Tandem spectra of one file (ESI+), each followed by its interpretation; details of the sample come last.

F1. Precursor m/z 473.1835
strong (>30%): 365.1235 413.1546 [C17H19N9O4+•] 163.0390 [C9H7O3+] 473.1815 [C19H22FN10O4+ precursor] 165.0535 255.1556 455.1717 [C19H20FN10O3+ (H2O lost)] 414.1729
medium (5-30%): 415.1409 265.1109 195.0638 107.0861 326.1396 366.1210 223.0654 417.2001 197.0810 [C10H13O4+] 205.0788 177.0586 453.1565 161.0587 209.1086
Identity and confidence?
Precursor ion composition C19H22FN10O4+; no structure assigned. RT = 7.6 min

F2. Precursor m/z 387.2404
strong (>30%): 167.1069 [C10H15O2+] 185.1172 [C10H17O3+] 143.0709 [C7H11O3+] 111.0801 [C7H11O+]
medium (5-30%): 203.1284 [C10H19O4+] 125.0602 [C7H9O2+] 121.1009 [C9H13+] 168.1121 186.1207 93.0699 [C7H9+] 308.9742
weak (<5%): 204.1313 230.9593 129.0894 266.9794 149.0234 149.0972 [C10H13O+] 387.2404 [C20H35O7+ precursor] 139.1120 246.9906 307.0569 152.9467
Which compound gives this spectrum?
Tentative: 2-[5-[2-[2-[5-(2-hydroxypropyl)oxolan-2-yl]propanoyloxy]propyl]oxolan-2-yl]propanoic acid (C20H34O7, [M+H]+), CC(O)CC1CCC(C(C)C(=O)OC(C)CC2CCC(C(C)C(=O)O)O2)O1, or a close isomer. Class: Carboxylic acids and derivatives. RT = 7.6 min

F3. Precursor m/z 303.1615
strong (>30%): 123.0447 [C7H7O2+ (*Cc1ccc(O)c(O)c1)] 193.1235 [C12H17O2+ (*CC(C)C(C)Cc1ccc(O)c(O)c1)]
medium (5-30%): 175.1123 [C12H15O+] 194.1262 124.0477 137.0604 [C8H9O2+] 133.0648 [C9H9O+]
weak (<5%): 151.0760 [C9H11O2+ (*C(C)Cc1ccc(O)c(O)c1)] 176.1144
Best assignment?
[M+H]+ of Nordihydroguaiaretic acid (C18H22O4); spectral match. CC(Cc1ccc(O)c(O)c1)C(C)Cc1ccc(O)c(O)c1. RT = 7.7 min

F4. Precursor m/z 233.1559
strong (>30%): 149.0601 [C9H9O2+ (C6H12 lost)] 233.1540 [C15H21O2+ precursor] 215.1437 [C15H19O+ (H2O lost)]
medium (5-30%): 159.0810 [C11H11O+ (C4H10O lost)] 135.0445 [C8H7O2+ (C7H14 lost)] 197.1327 [C15H17+ (2 H2O lost)] 163.0760 [C10H11O2+ (C5H10 lost)] 177.0908 [C11H13O2+ (C4H8 lost)] 150.0632 157.1012 [C12H13+ (C3H8O2 lost)] 105.0695 [C8H9+] 145.0644 [C10H9O+ (C5H12O lost)] 131.0853 [C10H11+] 131.0487 [C9H7O+] 91.0539 [C7H7+] 187.1470
weak (<5%): 216.1467 143.0855 [C11H11+ (C4H10O2 lost)] 198.1344 160.0833 155.0857 147.0808
Which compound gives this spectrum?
Composition C15H21O2+; not identified further. Estimated probability 1.00. RT = 7.8 min

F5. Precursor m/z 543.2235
strong (>30%): 543.2195 [C27H36NaO10+ precursor]
medium (5-30%): 423.1771 [C23H28NaO6+] 483.1988 [C25H32NaO8+ (C2H4O2 lost)] 281.1537 [C19H21O2+] 363.1568 [C21H24NaO4+] 282.1567 342.1768 341.1739 239.1076 [C16H15O2+] 484.2011 424.1796
weak (<5%): 324.1680 323.1636 364.1590 384.1842 211.1116 [C15H15O+] 309.1484 [C20H21O3+] 291.1388 [C20H19O2+] 253.1579 343.1827 283.1596 240.1091
Which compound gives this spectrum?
Level 2: C27H36O10 | [M+Na]+ | COC(=O)C1(C)C(OC(C)=O)CC(OC(C)=O)C2(C)c3c(O)cc(C(C)C)cc3C(O)C(OC(C)=O)C12. Belongs to Lipids and lipid-like molecules > Steroids and steroid derivatives. RT = 7.9 min

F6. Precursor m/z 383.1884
strong (>30%): 281.1540 [C19H21O2+] 341.1751 [C21H25O4+ (C2H2O lost)]
medium (5-30%): 239.1071 [C16H15O2+] 282.1570 342.1763 323.1644 [C21H23O3+ (C2H4O2 lost)]
weak (<5%): 211.1126 [C15H15O+] 240.1101 324.1684 299.1628 283.1617 309.1470 253.1237 291.1380 343.1782 238.1010
What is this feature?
Composition C23H27O5+; not identified further. Class: Prenol lipids. Estimated probability 0.99. RT = 8.0 min.
Possible structures for C23H30O7 [M+H-2H2O]+ (probability): COC(=O)C1(C)CCC(=O)C2(C)c3c(O)cc(C(C)C)cc3C(O)C(OC(C)=O)C12 27%; something else 73%

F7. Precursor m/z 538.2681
strong (>30%): 281.1541 [C19H21O2+] 341.1747 [C21H25O4+] 323.1633
medium (5-30%): 383.1855 342.1772 282.1561 239.1070 [C16H15O2+] 423.1781 483.1985 309.1483 324.1681 363.1562 291.1382 [C20H19O2+] 211.1132 [C15H15O+] 253.1589 [C18H21O+] 384.1887
weak (<5%): 237.1280 [C17H17O+] 263.1430 [C19H19O+] 264.1515 267.1368 187.1125 310.1489
What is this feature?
Composition C27H40NO10+; not identified further. Class: Steroids and steroid derivatives. Estimated probability 1.00. RT = 8.0 min

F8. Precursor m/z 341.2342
strong (>30%): 153.0911 [C9H13O2+] 171.1382 [C10H19O2+] 107.0859 [C8H11+]
medium (5-30%): 109.1009 [C8H13+] 135.0805 [C9H11O+] 125.0948 135.1170 [C10H15+] 95.0855 [C7H11+] 323.2223 [C19H31O4+ (H2O lost)] 172.1444 154.0941 113.0590 [C6H9O2+] 341.2314 [C19H33O5+ precursor] 305.2097 226.2152 111.0798 [C7H11O+] 123.1172 [C9H15+] 183.1744 [C12H23O+] 325.2349 187.1319
weak (<5%): 133.1015 [C10H13+] 81.0704 [C6H9+]
Annotation?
Composition C19H33O5+; not identified further. Estimated probability 1.00. RT = 8.1 min

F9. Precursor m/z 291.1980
strong (>30%): 217.1583 [C15H21O+ (C3H6O2 lost)] 273.1845 [C18H25O2+ (H2O lost)] 289.0715 145.1012 [C11H13+] 291.1945 [C18H27O3+ precursor] 91.0559 147.0813 [C10H11O+] 131.0854 [C10H11+] 157.1031
medium (5-30%): 199.1505 143.0864 [C11H11+] 175.1129 [C12H15O+] 171.1177 [C13H15+] 105.0697 [C8H9+] 201.1282 [C14H17O+ (C4H10O2 lost)] 109.0640 [C7H9O+] 183.1158 161.0980 133.1013 [C10H13+] 159.1163 [C12H15+] 85.0642 [C5H9O+] 135.0809 [C9H11O+]
Annotation?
Composition C18H27O3+; not identified further. Estimated probability 1.00. RT = 8.2 min

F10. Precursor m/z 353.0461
strong (>30%): 321.0181 [C15H10ClO6+ (CH4O lost)] 293.0223 [C14H10ClO5+ (C2H4O2 lost)] 323.0150
medium (5-30%): 249.0318 [C13H10ClO3+] 247.0167 [C13H8ClO3+] 322.0206 295.0189 251.0295 294.0251 353.0429 [C16H14ClO7+ precursor] 275.0108 [C14H8ClO4+ (C2H6O3 lost)] 213.0554 [C13H9O3+] 277.0227 324.0170 214.0627
weak (<5%): 229.0502 [C13H9O4+] 265.0266 [C13H10ClO4+ (C3H4O3 lost)] 250.0345 248.0199 185.0605 296.0210
Identity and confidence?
C16H14ClO7+; most likely C16H13ClO7 as [M+H]+. No structure assigned. Estimated probability 0.99. RT = 8.2 min.
Possible structures for C16H13ClO7 [M+H]+ (probability): Chloromonilinic acid B, COC(=O)Cc1c(C(Cl)=CC(=O)O)oc2cc(C)cc(O)c2c1=O 18%; something else 82%

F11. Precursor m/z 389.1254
strong (>30%): 211.0599 [C10H11O5+] 357.0977 [C19H17O7+ (CH4O lost)] 193.0497 [C10H9O4+]
medium (5-30%): 165.0552 [C9H9O3+] 358.0981 389.1213 [C20H21O8+ precursor] 329.0996 212.0640 321.0150 194.0532 137.0595 [C8H9O2+]
weak (<5%): 357.1447 213.0626 323.0153 149.0239 136.9755 166.0573 109.0657 [C7H9O+] 69.0355 359.1008 330.1142
What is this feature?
Tentative: 3-O-methylfunicone (C20H20O8, [M+H]+), CC=Cc1occ(C(=O)c2c(OC)cc(OC)cc2C(=O)OC)c(=O)c1OC, or a close isomer. Belongs to Organooxygen compounds. RT = 8.3 min

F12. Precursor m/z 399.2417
strong (>30%): 183.1026 [C10H15O3+ (*C(=O)C(C)C1CCC(CC(C)=O)O1)] 127.0758 [C7H11O2+ (*C1CCC(CC(C)=O)O1)] 181.1231 [C11H17O2+] 165.0916 [C10H13O2+] 125.0967 [C8H13O+] 201.1127 [C10H17O4+ (*OC(=O)C(C)C1CCC(CC(C)=O)O1)] 199.1332 [C11H19O3+ (*C(CC)CC1CCC(C(C)C(=O)O)O1)] 143.0705 [C7H11O3+ (*C1CCC(C(C)C(=O)O)O1)]
medium (5-30%): 123.0808 [C8H11O+] 184.1060 182.1257 125.0597 [C7H9O2+] 81.0700 [C6H9+] 139.1117 [C9H15O+] 166.0947 107.0862 [C8H11+] 128.0786 95.0853 [C7H11+] 200.1364 202.1154
weak (<5%): 163.1110 97.1022 [C7H13+]
What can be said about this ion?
C21H34O7, seen as [M+H]+. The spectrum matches 2-[5-[2-[2-[5-(2-oxopropyl)oxolan-2-yl]propanoyloxy]butyl]oxolan-2-yl]propanoic acid, CCC(CC1CCC(C(C)C(=O)O)O1)OC(=O)C(C)C1CCC(CC(C)=O)O1 (MSI level 2). Stereochemistry is not determined. RT = 8.4 min

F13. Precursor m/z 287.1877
strong (>30%): 251.1643 [C15H23O3+ (2 H2O lost)] 233.1541 [C15H21O2+ (3 H2O lost)]
medium (5-30%): 163.1480 [C12H19+] 187.1481 [C14H19+] 252.1674 215.1441 [C15H19O+ (H8O4 lost)] 205.1579 [C14H21O+ (CH6O4 lost)] 209.1541 [C13H21O2+ (C2H6O3 lost)] 234.1561 269.1743 [C15H25O4+ (H2O lost)] 173.1335 [C13H17+] 191.1433 [C13H19O+ (C2H8O4 lost)] 151.0752 [C9H11O2+] 163.0753 167.0705 207.1743 [C14H23O+ (CH4O4 lost)] 181.1586 [C12H21O+] 149.0608 [C9H9O2+] 223.1692 [C14H23O2+ (CH2O2 + H2O lost)] 135.0795 179.1068 177.0919
Identity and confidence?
C15H27O5+; most likely C15H26O5 as [M+H]+. No structure assigned. Estimated probability 0.90. RT = 8.4 min

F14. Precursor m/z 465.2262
strong (>30%): 136.0397 [C7H6NO2+] 219.0763 [C11H11N2O3+] 127.0755 [C7H11O2+]
medium (5-30%): 381.1277 237.0866 [C11H13N2O4+] 383.1352 [C21H21NO6+•] 229.1437 [C12H21O4+] 382.1341 220.0792 137.0426
weak (<5%): 128.0782 463.1832 359.1523 154.0516
Which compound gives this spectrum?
C23H33N2O8+; most likely C23H32N2O8 as [M+H]+. No structure assigned. Estimated probability 0.92. RT = 8.6 min.
Possible structures for C23H32N2O8 [M+H]+ (probability): CCC(C)C(=O)OC1C(C)OC(=O)C(NC(=O)c2cccc(N)c2O)C(C)OC(=O)C1CC (in silico) 11%; CC=C(NC(=O)c1cccc(N)c1O)C(=O)OC(C)C(OC(=O)C(C)CC)C(CC)C(=O)O (in silico) 7%; something else 82%

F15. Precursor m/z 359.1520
strong (>30%): 195.0662 [C10H11O4+ (*C(=O)c1c(OC)cc(OC)cc1OC)] 359.1495 [C20H23O6+ precursor] 191.0712 [C11H11O3+ (*C(=O)C=Cc1ccc(OC)c(OC)c1)]
medium (5-30%): 196.0695
weak (<5%): 192.0742 341.1396 [C20H21O5+ (H2O lost)]
What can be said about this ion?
3-(3,4-dimethoxyphenyl)-1-(2,4,6-trimethoxyphenyl)prop-2-en-1-one, C20H22O6, [M+H]+, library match (level 2). SMILES COc1cc(OC)c(C(=O)C=Cc2ccc(OC)c(OC)c2)c(OC)c1. RT = 8.7 min

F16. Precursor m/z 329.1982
strong (>30%): 255.1952 [C15H27O3+ (C2H2O3 lost)] 209.1905 [C14H25O+] 237.1845 [C15H25O2+ (C2H4O4 lost)]
medium (5-30%): 265.1806 [C16H25O3+ (CH2O2 + H2O lost)] 256.1996 210.1936 247.1690 [C16H23O2+ (CH6O4 lost)] 293.1754 [C17H25O4+ (2 H2O lost)] 283.1913 [C16H27O4+ (CH2O2 lost)] 191.1799 [C14H23+] 97.1017 219.1756 [C15H23O+] 275.1621 238.1886 121.1019 [C9H13+]
weak (<5%): 229.1572 111.1160 109.1017 [C8H13+] 135.1165 [C10H15+] 269.1734 201.1636 [C15H21+] 266.1826
Which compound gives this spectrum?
Formula C17H28O6, ion [M+H]+. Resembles 2-[(1S)-1-carboxyundecyl]-5-oxotetrahydrofuran-2-carboxylic acid (C1(C(=O)O)(C(CCCCCCCCCC)C(=O)O)CCC(=O)O1) but not peak for peak; possibly an isomer. Chain, branch and double-bond positions are not determined. RT = 8.7 min

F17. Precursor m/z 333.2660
strong (>30%): 279.2320 [C18H31O2+ (3 H2O lost)] 155.1431 [C10H19O+] 155.1069 [C9H15O2+] 141.1274 [C9H17O+] 251.2373 [C17H31O+ (CH6O4 lost)]
medium (5-30%): 261.2218 [C18H29O+ (H8O4 lost)] 95.0860 [C7H11+] 280.2350 141.0913 [C8H13O2+] 181.1594 [C12H21O+] 109.1014 [C8H13+] 233.2269 [C17H29+] 297.2426 [C18H33O3+ (2 H2O lost)] 173.1181 [C9H17O3+] 121.1013 [C9H13+] 157.0862 [C8H13O3+] 81.0702 [C6H9+] 135.1170 [C10H15+] 83.0863 [C6H11+] 243.2106 [C18H27+ (H10O5 lost)] 159.1025 [C8H15O3+] 137.1330 [C10H17+]
Which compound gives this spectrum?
Composition C18H37O5+; not identified further. Another ion of the same compound would help confirm this. Estimated probability 0.95. RT = 8.8 min

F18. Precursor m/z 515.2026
strong (>30%): 352.1726 [C16H27NNaO6+] 515.1992 [C24H32N2NaO9+ precursor] 186.0163 [C8H5NNaO3+]
medium (5-30%): 251.1253 287.0627 353.1768 124.0365 [C4H7NNaO2+] 127.0746 [C7H11O2+] 187.0207 164.0330
weak (<5%): 252.1318 477.0304 219.0800 288.0693 433.2900 165.0373 136.0400 259.0702
Annotation?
[M+Na]+ of C24H32N2O9. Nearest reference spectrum 2-ethyl-4-[(Z)-2-[(3-formamido-2-hydroxybenzoyl)amino]but-2-enoyl]oxy-3-(2-methylbutanoyloxy)pentanoic acid, CCC(=NC(=O)c1cccc(NC=O)c1O)C(=O)OC(C)C(OC(=O)C(C)CC)C(CC)C(=O)O; the fit is partial, so an isomer is as likely. RT = 8.8 min

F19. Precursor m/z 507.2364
strong (>30%): 178.0505 [C9H8NO3+] 127.0757 [C7H11O2+] 261.0874 [C13H13N2O4+] 136.0398 [C7H6NO2+]
medium (5-30%): 219.0768 [C11H11N2O3+] 229.1437 [C12H21O4+] 179.0528 279.0977 [C13H15N2O5+] 164.0338 [C8H6NO3+] 262.0897 243.0773 247.0723 [C12H11N2O4+] 160.0406
weak (<5%): 128.0790 241.1429 109.0645 [C7H9O+] 137.0439 230.1468
Identity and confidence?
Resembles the [M+H]+ spectrum of 2-ethyl-4-[(Z)-2-[(3-formamido-2-hydroxybenzoyl)amino]but-2-enoyl]oxy-3-(2-methylbutanoyloxy)pentanoic acid (CCC(=NC(=O)c1cccc(NC=O)c1O)C(=O)OC(C)C(OC(=O)C(C)CC)C(CC)C(=O)O, m/z 493.2181); the precursor differs by +CH2. 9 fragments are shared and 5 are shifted. So [M+H]+ of C25H34N2O9. Suggests one more CH2 (methylated form or homolog). Treat the relationship as a lead only. RT = 8.9 min

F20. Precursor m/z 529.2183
strong (>30%): 200.0323 [C9H7NNaO3+] 529.2141 [C25H34N2NaO9+ precursor] 352.1723 [C16H27NNaO6+] 364.1710 527.2014 186.0156 [C8H5NNaO3+]
medium (5-30%): 301.0793 [C13H14N2NaO5+] 124.0369 [C4H7NNaO2+] 251.1232 [C9H19N2O6+] 263.1246 287.0641 [C12H12N2NaO5+] 201.0385 353.1768 127.0741 [C5H12NaO2+] 525.1698 365.1788 483.1805
weak (<5%): 178.0507 [C9H8NO3+] 302.0835 189.0562 366.1768 262.0861
Which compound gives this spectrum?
C25H34N2NaO9+; most likely C25H34N2O9 as [M+Na]+. No structure assigned. Estimated probability 0.96. RT = 9.0 min.
Possible structures for C25H34N2O9 [M+Na]+ (probability): CCC(C)C(=O)OC1C(C)OC(=O)C(NC(=O)c2cccc(NC(C)=O)c2O)C(C)OC(=O)C1CC (in silico) 8%; CCC1C(=O)OC(C)C(NC(=O)c2cccc(NC(C)=O)c2O)C(=O)OC(C)C1OC(=O)CC(C)C (in silico) 8%; something else 84%

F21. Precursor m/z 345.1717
strong (>30%): 345.1697 [C20H25O5+ precursor]
medium (5-30%): 289.1070 [C16H17O5+ (C4H8 lost)] 303.1231 [C17H19O5+ (C3H6 lost)] 217.0494 [C12H9O4+] 330.0729
weak (<5%): 231.0665 [C13H11O4+] 149.0597 [C9H9O2+] 290.1110 229.0866 [C14H13O3+] 304.1258 271.0975 [C16H15O4+ (C4H10O lost)] 257.0810 [C15H13O4+ (C5H12O lost)] 215.0708 [C13H11O3+] 331.0771 262.0861 235.0622 301.1443 [C18H21O4+ (C2H4O lost)] 341.1605 273.1138 [C16H17O4+ (C4H8O lost)] 181.0186 271.1261 77.0057
Best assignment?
C20H25O5+; most likely C20H24O5 as [M+H]+. No structure assigned. Class: Coumarins and derivatives. Estimated probability 0.97. RT = 9.1 min

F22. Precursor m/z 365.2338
strong (>30%): 231.1382 [C15H19O2+] 161.0597 [C10H9O2+] 187.1115 [C13H15O+]
medium (5-30%): 232.1411 133.0649 [C9H9O+] 213.1278 189.1276 [C13H17O+] 203.1444 [C14H19O+] 201.1268 [C14H17O+] 162.0639 171.0803 [C12H11O+]
weak (<5%): 188.1149 81.0712 185.1304 143.0863 99.0799 175.0746 119.0486 195.1171 155.0862 171.1180 214.1301
Identity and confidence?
Composition C21H33O5+; not identified further. Class: Naphthofurans. Estimated probability 0.99. RT = 9.2 min.
Possible structures for C21H34O6 [M+H-H2O]+ (probability): CCCCCC(=O)OC1C=C2COC(O)C2(O)C2(C)C(O)CCC(C)(C)C12 30%; something else 70%

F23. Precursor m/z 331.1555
strong (>30%): 255.1018 [C16H15O3+ (C3H8O2 lost)] 331.1536 [C19H23O5+ precursor] 244.1093 [C15H16O3+•] 299.1280 [C18H19O4+ (CH4O lost)]
medium (5-30%): 256.1050 199.0398 [C12H7O3+] 297.1474 245.1126 300.1311 213.0554 [C13H9O3+] 298.1536 188.0458 217.0503 [C12H9O4+] 276.0981 271.0946
weak (<5%): 257.1157 241.0836 202.0613 201.0532 257.0797 215.0697 259.0953
What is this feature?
C19H23O5+; most likely C19H22O5 as [M+H]+. No structure assigned. Estimated probability 0.99. RT = 9.3 min

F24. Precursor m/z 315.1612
strong (>30%): 315.1595 [C19H23O4+ precursor] 241.0863 [C15H13O3+ (C4H10O lost)] 297.1487 255.1021 [C16H15O3+ (C3H8O lost)]
medium (5-30%): 259.0968 [C15H15O4+ (C4H8 lost)] 273.1122 [C16H17O4+ (C3H6 lost)] 298.1519 242.0897 256.1052 223.0757
weak (<5%): 243.0974 226.0636 260.0996 274.1153 213.0912 [C14H13O2+] 237.0928 299.1552 224.0781 240.0783
What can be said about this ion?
[M+H]+ of C19H22O4. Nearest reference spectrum 6-(1,1-dimethylallyl)-2-(1-hydroxy-1-methylethyl)-2,3-dihydro-7h-furo[3,2-g]chromen-7-one, C=CC(C)(C)c1cc2cc3c(cc2oc1=O)OC(C(C)(C)O)C3; the fit is partial, so an isomer is as likely. RT = 9.3 min

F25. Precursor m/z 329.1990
strong (>30%): 255.1967 [C15H27O3+ (C2H2O3 lost)] 209.1912 [C14H25O+] 237.1856 [C15H25O2+ (C2H4O4 lost)]
medium (5-30%): 265.1803 [C16H25O3+ (CH2O2 + H2O lost)] 256.1997 247.1698 [C16H23O2+ (CH6O4 lost)] 210.1941 283.1911 [C16H27O4+ (CH2O2 lost)] 293.1753 [C17H25O4+ (2 H2O lost)] 191.1800 [C14H23+] 238.1884 219.1747 [C15H23O+] 201.1641 [C15H21+]
weak (<5%): 275.1649 [C17H23O3+ (3 H2O lost)] 97.1011 266.1844 121.1010 [C9H13+] 109.1008 [C8H13+] 135.1177 [C10H15+] 229.1596 111.1172 [C8H15+] 95.0854 [C7H11+]
What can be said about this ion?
[M+H]+ of C17H28O6. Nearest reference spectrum 2-[(1S)-1-carboxyundecyl]-5-oxotetrahydrofuran-2-carboxylic acid, CCCCCCCCCCC(C(=O)O)C1(C(=O)O)CCC(=O)O1; the fit is partial, so an isomer is as likely. Chain, branch and double-bond positions are not determined. Class: Carboxylic acids and derivatives. RT = 9.4 min

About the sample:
Acquired on: Maxis II HD Bruker q-TOF
Material: NIH natural products library plate 15
Method: filtering window 9 Da
Data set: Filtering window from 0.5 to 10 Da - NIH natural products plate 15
Keywords: Spectral libraries, Filtering windows, NIH
MassIVE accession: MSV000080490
